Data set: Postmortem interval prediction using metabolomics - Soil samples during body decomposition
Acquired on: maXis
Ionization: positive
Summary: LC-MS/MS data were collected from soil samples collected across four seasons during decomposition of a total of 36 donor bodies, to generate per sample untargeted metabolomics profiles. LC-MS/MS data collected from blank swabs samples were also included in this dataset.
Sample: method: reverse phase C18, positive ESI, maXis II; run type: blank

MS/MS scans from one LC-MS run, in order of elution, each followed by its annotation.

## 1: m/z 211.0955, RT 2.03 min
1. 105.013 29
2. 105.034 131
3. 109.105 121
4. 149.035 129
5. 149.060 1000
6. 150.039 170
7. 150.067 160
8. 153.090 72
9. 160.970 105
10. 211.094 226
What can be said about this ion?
Ion C11H15O4+, likely [M+H]+ of C11H14O4; structure open. Class: Benzene and substituted derivatives. Estimated probability 0.95.
Peak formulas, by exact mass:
  211.094 = precursor
  153.090 = C9H13O2+
  149.060 = C9H9O2+
  105.034 = C7H5O+
Ranked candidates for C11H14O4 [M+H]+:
  2-(2-Hydroxyethoxy)ethyl benzoate, O=C(OCCOCCO)c1ccccc1: 57%
  other: 43%

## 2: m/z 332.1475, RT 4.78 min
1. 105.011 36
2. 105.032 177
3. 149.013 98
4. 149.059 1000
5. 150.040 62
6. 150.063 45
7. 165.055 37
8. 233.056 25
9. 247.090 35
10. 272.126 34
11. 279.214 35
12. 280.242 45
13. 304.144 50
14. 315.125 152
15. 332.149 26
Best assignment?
Diethylene glycol dibenzoate, O=C(OCCOCCOC(=O)c1ccccc1)c1ccccc1; C18H18O5, [M+NH4]+. No standard was run. Class: Benzene and substituted derivatives. Estimated probability 0.93.
Peak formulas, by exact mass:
  332.149 = precursor
  315.125 = C18H19O5+
  150.040 = C4H8NO5+
  149.059 = C9H9O2+ (*CCOC(=O)c1ccccc1)
  105.032 = C7H5O+ benzoyl
Ranked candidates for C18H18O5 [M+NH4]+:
  Diethylene glycol dibenzoate, O=C(OCCOCCOC(=O)c1ccccc1)c1ccccc1: 93%
  other: 7%

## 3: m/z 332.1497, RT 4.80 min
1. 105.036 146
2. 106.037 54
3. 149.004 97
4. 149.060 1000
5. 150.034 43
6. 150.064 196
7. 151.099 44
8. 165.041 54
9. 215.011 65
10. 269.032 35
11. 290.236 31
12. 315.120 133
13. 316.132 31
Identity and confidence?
Diethylene glycol dibenzoate, O=C(OCCOCCOC(=O)c1ccccc1)c1ccccc1; C18H18O5, [M+NH4]+. No standard was run. Class: Benzene and substituted derivatives. Estimated probability 0.94.
Peak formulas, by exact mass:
  315.120 = C18H19O5+
  149.060 = C9H9O2+ (*CCOC(=O)c1ccccc1)
Ranked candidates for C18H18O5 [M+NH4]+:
  Diethylene glycol dibenzoate, O=C(OCCOCCOC(=O)c1ccccc1)c1ccccc1: 94%
  other: 6%

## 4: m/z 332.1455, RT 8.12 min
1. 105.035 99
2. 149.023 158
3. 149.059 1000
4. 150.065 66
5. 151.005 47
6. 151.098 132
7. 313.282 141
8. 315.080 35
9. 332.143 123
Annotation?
Diethylene glycol dibenzoate, O=C(OCCOCCOC(=O)c1ccccc1)c1ccccc1; C18H18O5, [M+NH4]+. No standard was run. Class: Benzene and substituted derivatives. Estimated probability 0.94.
Peak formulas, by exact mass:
  151.098 = C6H15O4+
  149.059 = C9H9O2+ (*CCOC(=O)c1ccccc1)
  149.023 = C8H5O3+
  105.035 = C7H5O+ benzoyl
Ranked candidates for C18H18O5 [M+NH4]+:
  Diethylene glycol dibenzoate, O=C(OCCOCCOC(=O)c1ccccc1)c1ccccc1: 94%
  other: 6%
